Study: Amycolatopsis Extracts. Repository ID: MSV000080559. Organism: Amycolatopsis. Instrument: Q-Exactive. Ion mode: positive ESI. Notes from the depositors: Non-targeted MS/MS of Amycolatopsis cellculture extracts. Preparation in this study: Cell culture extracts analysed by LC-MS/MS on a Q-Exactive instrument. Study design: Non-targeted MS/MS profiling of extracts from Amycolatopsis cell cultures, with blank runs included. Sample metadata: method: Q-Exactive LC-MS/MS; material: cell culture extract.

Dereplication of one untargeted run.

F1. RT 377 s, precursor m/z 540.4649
85.101; 140 C6H13+ | 89.060; 330 | 93.070; 48 C7H9+ | 121.065; 399 C8H9O+ | 133.086; 177 | 147.080; 44 C10H11O+ | 165.091; 311 C10H13O2+ | 177.113; 70 | 209.117; 87 C12H17O3+ | 271.154; 1000 C14H23O5+ | 283.263; 50 C18H35O2+ | 291.232; 37 | 297.278; 44 C19H37O2+ | 397.296; 300 C23H41O5+
Interpretation: C32H62NO5+; most likely C32H58O5 as [M+NH4]+. No structure assigned.

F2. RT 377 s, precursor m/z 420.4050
85.101; 159 C6H13+ | 89.060; 1000 | 97.101; 37 | 107.070; 56 C4H11O3+ | 133.086; 275 | 151.097; 707 C6H15O4+ | 403.378; 162 C24H51O4+
Interpretation: C24H54NO4+; most likely C24H50O4 as [M+NH4]+. No structure assigned. Class: Organooxygen compounds.
Candidates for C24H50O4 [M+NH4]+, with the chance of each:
  2-[2-(2-octadecoxyethoxy)ethoxy]ethanol, CCCCCCCCCCCCCCCCCCOCCOCCOCCO 46%
  CC(C)CCCCCCCCCCCCCCCOCCOCCOCCO (in silico) 6%
  something else 48%

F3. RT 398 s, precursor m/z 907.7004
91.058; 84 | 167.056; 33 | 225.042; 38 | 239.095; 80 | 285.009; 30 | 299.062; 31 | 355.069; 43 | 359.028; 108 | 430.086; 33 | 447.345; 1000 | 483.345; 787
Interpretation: Not annotated.
